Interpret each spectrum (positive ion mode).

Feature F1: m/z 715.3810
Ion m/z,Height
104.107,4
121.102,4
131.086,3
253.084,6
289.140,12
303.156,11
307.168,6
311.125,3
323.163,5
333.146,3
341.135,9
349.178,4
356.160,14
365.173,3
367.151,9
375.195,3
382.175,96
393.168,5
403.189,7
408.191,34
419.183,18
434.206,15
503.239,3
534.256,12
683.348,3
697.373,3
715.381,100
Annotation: Unknown. RT 641 s.

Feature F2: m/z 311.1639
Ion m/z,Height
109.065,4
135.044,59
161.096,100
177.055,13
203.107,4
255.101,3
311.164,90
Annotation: C20H22O3, seen as [M+H]+. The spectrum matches Avobenzone, c1cc(OC)ccc1C(=O)CC(=O)c1ccc(C(C)(C)C)cc1 (MSI level 2). Belongs to Linear 1,3-diarylpropanoids. RT 659 s.
Annotated peaks: m/z 135.044 C8H7O2+ methylenedioxybenzyl or methoxybenzoyl; m/z 161.096 C11H13O+ from *C(=O)c1ccc(C(C)(C)C)cc1; m/z 177.055 C10H9O3+ from *C(=O)CC(=O)c1ccc(OC)cc1; m/z 203.107 C13H15O2+ from *C(=O)CC(=O)c1ccc(C(C)(C)C)cc1; m/z 255.101 C16H15O3+ from *c1ccc(C(=O)CC(=O)c2ccc(OC)cc2)cc1; m/z 311.164 C20H23O3+ (precursor)

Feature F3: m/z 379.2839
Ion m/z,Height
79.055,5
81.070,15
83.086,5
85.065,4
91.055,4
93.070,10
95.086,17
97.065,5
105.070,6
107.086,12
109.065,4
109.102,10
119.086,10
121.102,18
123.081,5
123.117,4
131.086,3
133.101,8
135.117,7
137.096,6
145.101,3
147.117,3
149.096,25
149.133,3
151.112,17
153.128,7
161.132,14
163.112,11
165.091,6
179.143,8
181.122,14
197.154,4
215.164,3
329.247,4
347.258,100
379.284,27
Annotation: The ion is C23H39O4+. (p = 0.99). RT 654 s.
Annotated peaks: m/z 79.055 C6H7+; m/z 81.070 C6H9+; m/z 83.086 C6H11+; m/z 85.065 C5H9O+; m/z 93.070 C7H9+; m/z 95.086 C7H11+; m/z 97.065 C6H9O+; m/z 105.070 C8H9+; m/z 107.086 C8H11+; m/z 109.102 C8H13+; m/z 119.086 C9H11+; m/z 121.102 C9H13+; m/z 123.081 C8H11O+; m/z 133.101 C10H13+; m/z 135.117 C10H15+; m/z 137.096 C9H13O+; m/z 149.096 C10H13O+; m/z 151.112 C10H15O+; m/z 153.128 C10H17O+; m/z 161.132 C12H17+; m/z 163.112 C11H15O+; m/z 165.091 C10H13O2+; m/z 179.143 C12H19O+; m/z 181.122 C11H17O2+; m/z 197.154 C12H21O2+; m/z 347.258 C22H35O3+ (loss of CH4O); m/z 379.284 C23H39O4+ (precursor)

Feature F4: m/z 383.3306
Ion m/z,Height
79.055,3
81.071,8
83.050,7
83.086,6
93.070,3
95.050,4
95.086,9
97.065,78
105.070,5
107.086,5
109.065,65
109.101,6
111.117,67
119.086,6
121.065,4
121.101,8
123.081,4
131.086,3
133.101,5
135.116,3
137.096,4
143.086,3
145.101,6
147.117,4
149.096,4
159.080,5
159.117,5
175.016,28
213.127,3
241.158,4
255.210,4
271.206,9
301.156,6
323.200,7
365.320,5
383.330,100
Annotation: The ion is C27H43O+. Likely class: Steroids and steroid derivatives. (p = 1.00). RT 662 s.
Annotated peaks: m/z 79.055 C6H7+; m/z 81.071 C6H9+; m/z 83.050 C5H7O+; m/z 83.086 C6H11+; m/z 93.070 C7H9+; m/z 95.050 C6H7O+; m/z 95.086 C7H11+; m/z 97.065 C6H9O+; m/z 105.070 C8H9+; m/z 107.086 C8H11+; m/z 109.065 C7H9O+; m/z 109.101 C8H13+; m/z 111.117 C8H15+; m/z 119.086 C9H11+; m/z 121.065 C8H9O+; m/z 121.101 C9H13+; m/z 123.081 C8H11O+; m/z 131.086 C10H11+; m/z 133.101 C10H13+; m/z 137.096 C9H13O+; m/z 143.086 C11H11+; m/z 145.101 C11H13+; m/z 147.117 C11H15+; m/z 149.096 C10H13O+; m/z 159.080 C11H11O+; m/z 159.117 C12H15+; m/z 241.158 C17H21O+; m/z 255.210 C19H27+; m/z 271.206 C19H27O+; m/z 365.320 C27H41+ (loss of H2O); m/z 383.330 C27H43O+ (precursor)

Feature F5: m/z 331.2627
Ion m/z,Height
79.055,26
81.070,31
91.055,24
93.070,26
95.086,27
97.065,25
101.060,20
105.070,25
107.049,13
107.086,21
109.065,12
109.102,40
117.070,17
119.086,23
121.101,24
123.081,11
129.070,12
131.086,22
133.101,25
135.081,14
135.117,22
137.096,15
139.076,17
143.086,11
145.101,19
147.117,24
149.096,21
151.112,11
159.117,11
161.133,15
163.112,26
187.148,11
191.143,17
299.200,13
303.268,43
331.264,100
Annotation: The ion is C22H35O2+. (p = 1.00). RT 648 s.
Annotated peaks: m/z 79.055 C6H7+; m/z 81.070 C6H9+; m/z 91.055 C7H7+; m/z 93.070 C7H9+; m/z 95.086 C7H11+; m/z 97.065 C6H9O+; m/z 101.060 C5H9O2+; m/z 105.070 C8H9+; m/z 107.049 C7H7O+; m/z 107.086 C8H11+; m/z 109.065 C7H9O+; m/z 109.102 C8H13+; m/z 117.070 C9H9+; m/z 119.086 C9H11+; m/z 121.101 C9H13+; m/z 123.081 C8H11O+; m/z 129.070 C10H9+; m/z 131.086 C10H11+; m/z 133.101 C10H13+; m/z 135.081 C9H11O+; m/z 135.117 C10H15+; m/z 137.096 C9H13O+; m/z 139.076 C8H11O2+; m/z 143.086 C11H11+; m/z 145.101 C11H13+; m/z 147.117 C11H15+; m/z 149.096 C10H13O+; m/z 151.112 C10H15O+; m/z 159.117 C12H15+; m/z 161.133 C12H17+; m/z 163.112 C11H15O+; m/z 187.148 C14H19+; m/z 191.143 C13H19O+; m/z 303.268 C21H35O+ (loss of CO); m/z 331.264 C22H35O2+ (precursor)

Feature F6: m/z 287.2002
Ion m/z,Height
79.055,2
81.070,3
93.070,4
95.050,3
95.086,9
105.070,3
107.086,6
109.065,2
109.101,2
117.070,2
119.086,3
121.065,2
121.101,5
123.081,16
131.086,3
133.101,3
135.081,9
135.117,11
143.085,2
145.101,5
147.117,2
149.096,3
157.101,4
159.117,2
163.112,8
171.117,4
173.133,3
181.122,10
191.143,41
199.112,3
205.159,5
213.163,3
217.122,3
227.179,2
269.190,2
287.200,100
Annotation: The ion is C19H27O2+. (p = 1.00). RT 653 s.
Annotated peaks: m/z 79.055 C6H7+; m/z 81.070 C6H9+; m/z 93.070 C7H9+; m/z 95.050 C6H7O+; m/z 95.086 C7H11+; m/z 105.070 C8H9+; m/z 107.086 C8H11+; m/z 109.065 C7H9O+; m/z 109.101 C8H13+; m/z 117.070 C9H9+; m/z 119.086 C9H11+; m/z 121.065 C8H9O+; m/z 121.101 C9H13+; m/z 123.081 C8H11O+; m/z 131.086 C10H11+; m/z 133.101 C10H13+; m/z 135.081 C9H11O+; m/z 135.117 C10H15+; m/z 143.085 C11H11+; m/z 145.101 C11H13+; m/z 147.117 C11H15+; m/z 149.096 C10H13O+; m/z 157.101 C12H13+; m/z 159.117 C12H15+; m/z 163.112 C11H15O+; m/z 171.117 C13H15+; m/z 173.133 C13H17+; m/z 181.122 C11H17O2+; m/z 191.143 C13H19O+ (loss of C6H8O); m/z 199.112 C14H15O+ (loss of C5H12O); m/z 205.159 C14H21O+ (loss of C5H6O); m/z 213.163 C16H21+ (loss of C3H6O2); m/z 217.122 C14H17O2+ (loss of C5H10); m/z 227.179 C17H23+ (loss of C2H4O2); m/z 269.190 C19H25O+ (loss of H2O); m/z 287.200 C19H27O2+ (precursor)

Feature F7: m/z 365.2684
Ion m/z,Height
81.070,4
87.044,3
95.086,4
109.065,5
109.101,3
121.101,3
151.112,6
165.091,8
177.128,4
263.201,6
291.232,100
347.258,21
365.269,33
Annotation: The ion is C22H37O4+. (p = 0.99). RT 660 s.
Annotated peaks: m/z 109.065 C7H9O+; m/z 151.112 C10H15O+; m/z 165.091 C10H13O2+; m/z 263.201 C17H27O2+; m/z 291.232 C19H31O2+ (loss of C3H6O2); m/z 347.258 C22H35O3+ (loss of H2O); m/z 365.269 C22H37O4+ (precursor)

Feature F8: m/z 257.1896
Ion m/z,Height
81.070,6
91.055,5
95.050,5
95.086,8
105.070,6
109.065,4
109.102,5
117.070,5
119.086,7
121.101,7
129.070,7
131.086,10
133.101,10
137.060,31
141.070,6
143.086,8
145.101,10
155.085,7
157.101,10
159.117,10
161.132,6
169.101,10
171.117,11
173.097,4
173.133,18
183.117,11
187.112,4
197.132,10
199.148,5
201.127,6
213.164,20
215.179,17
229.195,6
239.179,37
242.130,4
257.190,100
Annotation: The ion is C18H25O+. (p = 1.00). RT 634 s.
Annotated peaks: m/z 81.070 C6H9+; m/z 91.055 C7H7+; m/z 95.050 C6H7O+; m/z 95.086 C7H11+; m/z 105.070 C8H9+; m/z 109.065 C7H9O+; m/z 109.102 C8H13+; m/z 117.070 C9H9+; m/z 119.086 C9H11+; m/z 121.101 C9H13+; m/z 129.070 C10H9+; m/z 131.086 C10H11+; m/z 133.101 C10H13+; m/z 141.070 C11H9+; m/z 143.086 C11H11+; m/z 145.101 C11H13+; m/z 155.085 C12H11+; m/z 157.101 C12H13+; m/z 159.117 C12H15+ (loss of C6H10O); m/z 161.132 C12H17+ (loss of C6H8O); m/z 169.101 C13H13+ (loss of C5H12O); m/z 171.117 C13H15+ (loss of C5H10O); m/z 173.097 C12H13O+ (loss of C6H12); m/z 173.133 C13H17+ (loss of C5H8O); m/z 183.117 C14H15+ (loss of C4H10O); m/z 187.112 C13H15O+ (loss of C5H10); m/z 197.132 C15H17+ (loss of C3H8O); m/z 199.148 C15H19+ (loss of C3H6O); m/z 201.127 C14H17O+ (loss of C4H8); m/z 213.164 C16H21+ (loss of C2H4O); m/z 215.179 C16H23+ (loss of C2H2O); m/z 229.195 C17H25+ (loss of CO); m/z 239.179 C18H23+ (loss of H2O); m/z 257.190 C18H25O+ (precursor)

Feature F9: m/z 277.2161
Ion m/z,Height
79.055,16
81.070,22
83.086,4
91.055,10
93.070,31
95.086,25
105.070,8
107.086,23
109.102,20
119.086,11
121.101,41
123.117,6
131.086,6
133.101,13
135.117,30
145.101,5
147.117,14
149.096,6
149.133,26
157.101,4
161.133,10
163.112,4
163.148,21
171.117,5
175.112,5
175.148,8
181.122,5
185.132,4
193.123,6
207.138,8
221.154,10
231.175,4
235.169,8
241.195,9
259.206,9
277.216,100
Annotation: The ion is C18H29O2+. (p = 1.00). RT 642 s.
Annotated peaks: m/z 79.055 C6H7+; m/z 81.070 C6H9+; m/z 83.086 C6H11+; m/z 91.055 C7H7+; m/z 93.070 C7H9+; m/z 95.086 C7H11+; m/z 105.070 C8H9+; m/z 107.086 C8H11+; m/z 109.102 C8H13+; m/z 119.086 C9H11+; m/z 121.101 C9H13+; m/z 123.117 C9H15+; m/z 131.086 C10H11+; m/z 133.101 C10H13+; m/z 135.117 C10H15+; m/z 145.101 C11H13+; m/z 147.117 C11H15+; m/z 149.096 C10H13O+; m/z 149.133 C11H17+; m/z 161.133 C12H17+; m/z 163.112 C11H15O+; m/z 163.148 C12H19+; m/z 175.112 C12H15O+; m/z 175.148 C13H19+; m/z 181.122 C11H17O2+ (loss of C7H12); m/z 193.123 C12H17O2+ (loss of C6H12); m/z 207.138 C13H19O2+ (loss of C5H10); m/z 221.154 C14H21O2+ (loss of C4H8); m/z 231.175 C16H23O+ (loss of C2H6O); m/z 235.169 C15H23O2+ (loss of C3H6); m/z 241.195 C18H25+ (loss of 2 H2O); m/z 259.206 C18H27O+ (loss of H2O); m/z 277.216 C18H29O2+ (precursor)

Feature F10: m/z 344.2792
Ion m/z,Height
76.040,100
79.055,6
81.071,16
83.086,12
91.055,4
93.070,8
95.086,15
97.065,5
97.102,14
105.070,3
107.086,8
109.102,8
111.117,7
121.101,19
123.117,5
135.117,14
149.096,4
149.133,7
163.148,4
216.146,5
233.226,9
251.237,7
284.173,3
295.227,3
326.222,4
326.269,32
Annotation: The ion is C19H38NO4+. Likely class: Carboxylic acids and derivatives. (p = 1.00). RT 635 s.
Annotated peaks: m/z 76.040 C2H6NO2+; m/z 79.055 C6H7+; m/z 81.071 C6H9+; m/z 83.086 C6H11+; m/z 91.055 C7H7+; m/z 93.070 C7H9+; m/z 95.086 C7H11+; m/z 97.065 C6H9O+; m/z 97.102 C7H13+; m/z 107.086 C8H11+; m/z 109.102 C8H13+; m/z 111.117 C8H15+; m/z 121.101 C9H13+; m/z 123.117 C9H15+; m/z 135.117 C10H15+; m/z 149.096 C10H13O+; m/z 149.133 C11H17+; m/z 233.226 C17H29+; m/z 251.237 C17H31O+ (loss of C2H7NO3); m/z 326.269 C19H36NO3+ (loss of H2O)

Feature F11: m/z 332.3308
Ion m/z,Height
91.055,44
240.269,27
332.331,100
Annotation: Benzyl-dimethyl-tetradecylammonium, CCCCCCCCCCCCCC[N+](C)(C)Cc1ccccc1 or a close isomer (C23H42N, [M]+). Likely class: Benzene and substituted derivatives. (p = 0.98). RT 640 s.
Structure candidates for C23H42N [M]+, most likely first: 0.49 Benzyl-dimethyl-tetradecylammonium, CCCCCCCCCCCCCC[N+](C)(C)Cc1ccccc1; 0.51 none of these
Annotated peaks: m/z 91.055 C7H7+; m/z 240.269 C16H34N+ (loss of C7H8); m/z 332.331 C23H42N+ (precursor)

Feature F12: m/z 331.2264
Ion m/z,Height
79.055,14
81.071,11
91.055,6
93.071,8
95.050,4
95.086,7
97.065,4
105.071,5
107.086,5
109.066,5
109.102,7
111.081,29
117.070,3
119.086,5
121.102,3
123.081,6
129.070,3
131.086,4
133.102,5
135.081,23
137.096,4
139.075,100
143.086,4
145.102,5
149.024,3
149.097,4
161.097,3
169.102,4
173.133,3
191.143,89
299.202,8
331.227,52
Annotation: The ion is C21H31O3+. (p = 1.00). RT 657 s.
Annotated peaks: m/z 79.055 C6H7+; m/z 81.071 C6H9+; m/z 91.055 C7H7+; m/z 93.071 C7H9+; m/z 95.086 C7H11+; m/z 105.071 C8H9+; m/z 107.086 C8H11+; m/z 109.066 C7H9O+; m/z 109.102 C8H13+; m/z 111.081 C7H11O+; m/z 119.086 C9H11+; m/z 123.081 C8H11O+; m/z 133.102 C10H13+; m/z 135.081 C9H11O+; m/z 139.075 C8H11O2+; m/z 143.086 C11H11+; m/z 145.102 C11H13+; m/z 149.097 C10H13O+; m/z 191.143 C13H19O+; m/z 299.202 C20H27O2+ (loss of CH4O); m/z 331.227 C21H31O3+ (precursor)

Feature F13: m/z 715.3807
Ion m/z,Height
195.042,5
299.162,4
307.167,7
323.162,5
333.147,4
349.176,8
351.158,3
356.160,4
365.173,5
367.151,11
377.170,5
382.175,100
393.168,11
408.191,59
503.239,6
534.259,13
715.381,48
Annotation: No confident match or formula. RT 636 s.

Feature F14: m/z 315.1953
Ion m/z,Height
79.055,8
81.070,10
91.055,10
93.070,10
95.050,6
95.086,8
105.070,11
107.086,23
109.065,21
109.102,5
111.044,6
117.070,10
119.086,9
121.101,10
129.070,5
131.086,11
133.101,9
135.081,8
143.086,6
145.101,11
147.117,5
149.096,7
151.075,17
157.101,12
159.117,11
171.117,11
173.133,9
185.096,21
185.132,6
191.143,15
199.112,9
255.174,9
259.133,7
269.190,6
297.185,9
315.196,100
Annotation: The ion is C20H27O3+. (p = 1.00). RT 632 s.
Structure candidates for C20H26O3 [M+H]+, most likely first: 0.25 4-Oxoretinoic acid, CC(C=CC1=C(C)C(=O)CCC1(C)C)=CC=CC(C)=CC(=O)O; 0.75 none of these
Annotated peaks: m/z 79.055 C6H7+; m/z 81.070 C6H9+; m/z 91.055 C7H7+; m/z 93.070 C7H9+; m/z 95.050 C6H7O+; m/z 95.086 C7H11+; m/z 105.070 C8H9+; m/z 107.086 C8H11+; m/z 109.065 C7H9O+; m/z 109.102 C8H13+; m/z 111.044 C6H7O2+; m/z 117.070 C9H9+; m/z 119.086 C9H11+; m/z 121.101 C9H13+; m/z 129.070 C10H9+; m/z 131.086 C10H11+; m/z 133.101 C10H13+; m/z 135.081 C9H11O+; m/z 143.086 C11H11+; m/z 145.101 C11H13+; m/z 147.117 C11H15+; m/z 149.096 C10H13O+; m/z 151.075 C9H11O2+; m/z 157.101 C12H13+; m/z 159.117 C12H15+; m/z 171.117 C13H15+; m/z 173.133 C13H17+; m/z 185.096 C13H13O+; m/z 185.132 C14H17+; m/z 191.143 C13H19O+; m/z 199.112 C14H15O+; m/z 255.174 C18H23O+ (loss of C2H4O2); m/z 259.133 C16H19O3+ (loss of C4H8); m/z 269.190 C19H25O+ (loss of CH2O2); m/z 297.185 C20H25O2+ (loss of H2O); m/z 315.196 C20H27O3+ (precursor)

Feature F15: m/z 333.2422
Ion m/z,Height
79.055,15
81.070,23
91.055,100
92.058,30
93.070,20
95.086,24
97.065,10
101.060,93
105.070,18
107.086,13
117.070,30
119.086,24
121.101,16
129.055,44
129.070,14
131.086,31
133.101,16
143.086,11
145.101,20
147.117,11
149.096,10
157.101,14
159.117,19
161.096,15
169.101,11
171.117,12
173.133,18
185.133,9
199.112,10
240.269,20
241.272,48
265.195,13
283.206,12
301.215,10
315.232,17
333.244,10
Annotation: The ion is C21H33O3+. (p = 1.00). RT 644 s.
Annotated peaks: m/z 79.055 C6H7+; m/z 81.070 C6H9+; m/z 91.055 C7H7+; m/z 93.070 C7H9+; m/z 95.086 C7H11+; m/z 97.065 C6H9O+; m/z 101.060 C5H9O2+; m/z 105.070 C8H9+; m/z 107.086 C8H11+; m/z 117.070 C9H9+; m/z 119.086 C9H11+; m/z 121.101 C9H13+; m/z 129.055 C6H9O3+; m/z 129.070 C10H9+; m/z 131.086 C10H11+; m/z 133.101 C10H13+; m/z 143.086 C11H11+; m/z 145.101 C11H13+; m/z 147.117 C11H15+; m/z 149.096 C10H13O+; m/z 157.101 C12H13+; m/z 159.117 C12H15+; m/z 161.096 C11H13O+; m/z 169.101 C13H13+; m/z 171.117 C13H15+; m/z 173.133 C13H17+; m/z 185.133 C14H17+; m/z 265.195 C20H25+ (loss of CH8O3); m/z 283.206 C20H27O+ (loss of CH6O2); m/z 315.232 C21H31O2+ (loss of H2O); m/z 333.244 C21H33O3+ (precursor)

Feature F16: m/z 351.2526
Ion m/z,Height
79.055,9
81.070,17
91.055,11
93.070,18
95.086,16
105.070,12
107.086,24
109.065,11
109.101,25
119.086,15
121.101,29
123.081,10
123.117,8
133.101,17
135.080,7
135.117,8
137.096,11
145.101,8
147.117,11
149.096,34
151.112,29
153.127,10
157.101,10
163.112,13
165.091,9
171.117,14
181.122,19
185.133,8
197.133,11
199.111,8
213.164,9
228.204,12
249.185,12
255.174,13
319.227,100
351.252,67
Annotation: The ion is C21H35O4+. (p = 1.00). RT 637 s.
Annotated peaks: m/z 79.055 C6H7+; m/z 81.070 C6H9+; m/z 91.055 C7H7+; m/z 93.070 C7H9+; m/z 95.086 C7H11+; m/z 105.070 C8H9+; m/z 107.086 C8H11+; m/z 109.065 C7H9O+; m/z 109.101 C8H13+; m/z 119.086 C9H11+; m/z 121.101 C9H13+; m/z 123.081 C8H11O+; m/z 123.117 C9H15+; m/z 133.101 C10H13+; m/z 135.080 C9H11O+; m/z 135.117 C10H15+; m/z 137.096 C9H13O+; m/z 145.101 C11H13+; m/z 147.117 C11H15+; m/z 149.096 C10H13O+; m/z 151.112 C10H15O+; m/z 153.127 C10H17O+; m/z 157.101 C12H13+; m/z 163.112 C11H15O+; m/z 165.091 C10H13O2+; m/z 171.117 C13H15+; m/z 181.122 C11H17O2+; m/z 185.133 C14H17+; m/z 249.185 C16H25O2+; m/z 255.174 C18H23O+ (loss of C3H12O3); m/z 319.227 C20H31O3+ (loss of CH4O); m/z 351.252 C21H35O4+ (precursor)

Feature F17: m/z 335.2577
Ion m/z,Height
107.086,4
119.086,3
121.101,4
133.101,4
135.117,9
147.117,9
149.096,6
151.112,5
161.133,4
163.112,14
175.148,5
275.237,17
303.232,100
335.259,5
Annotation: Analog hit: a known compound | CC1=C(CCC(C)CC(=O)O)C2(C)CCCC(C)(C)C2C(=O)C1 | [M+H]+ | delta +14.0157 | +CH2. That gives C21H34O3 ([M+H]+). The link is tentative. RT 658 s.
Annotated peaks: m/z 107.086 C8H11+; m/z 119.086 C9H11+; m/z 121.101 C9H13+; m/z 133.101 C10H13+; m/z 135.117 C10H15+; m/z 147.117 C11H15+; m/z 149.096 C10H13O+; m/z 151.112 C10H15O+; m/z 161.133 C12H17+; m/z 163.112 C11H15O+; m/z 175.148 C13H19+; m/z 275.237 C19H31O+ (loss of C2H4O2); m/z 303.232 C20H31O2+ (loss of CH4O); m/z 335.259 C21H35O3+ (precursor)

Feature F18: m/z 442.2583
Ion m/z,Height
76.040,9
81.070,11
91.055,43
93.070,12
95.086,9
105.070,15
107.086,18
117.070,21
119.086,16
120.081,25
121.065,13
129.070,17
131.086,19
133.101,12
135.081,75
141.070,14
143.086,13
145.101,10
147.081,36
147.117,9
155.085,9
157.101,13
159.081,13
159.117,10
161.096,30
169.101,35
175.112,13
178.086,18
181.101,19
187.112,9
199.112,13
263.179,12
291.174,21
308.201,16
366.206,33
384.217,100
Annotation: Ion formula probably C26H36NO5+. (p = 0.82). RT 631 s.
Annotated peaks: m/z 76.040 C2H6NO2+; m/z 81.070 C6H9+; m/z 91.055 C7H7+; m/z 93.070 C7H9+; m/z 95.086 C7H11+; m/z 105.070 C8H9+; m/z 107.086 C8H11+; m/z 117.070 C9H9+; m/z 119.086 C9H11+; m/z 121.065 C8H9O+; m/z 129.070 C10H9+; m/z 131.086 C10H11+; m/z 133.101 C10H13+; m/z 135.081 C9H11O+; m/z 141.070 C11H9+; m/z 143.086 C11H11+; m/z 145.101 C11H13+; m/z 147.081 C10H11O+; m/z 147.117 C11H15+; m/z 155.085 C12H11+; m/z 157.101 C12H13+; m/z 159.081 C11H11O+; m/z 159.117 C12H15+; m/z 161.096 C11H13O+; m/z 169.101 C13H13+; m/z 175.112 C12H15O+; m/z 178.086 C10H12NO2+; m/z 181.101 C14H13+; m/z 187.112 C13H15O+; m/z 199.112 C14H15O+; m/z 263.179 C20H23+; m/z 291.174 C21H23O+; m/z 308.201 C21H26NO+; m/z 366.206 C23H28NO3+ (loss of C3H8O2); m/z 384.217 C23H30NO4+ (loss of C3H6O)

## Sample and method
Source given for the study: Lingulodinium
Instrument: Q Exactive
Material: seawater dissolved organic matter (PPL extracted)
Method: positive mode
Setting: coastal pier, red tide bloom
Dataset: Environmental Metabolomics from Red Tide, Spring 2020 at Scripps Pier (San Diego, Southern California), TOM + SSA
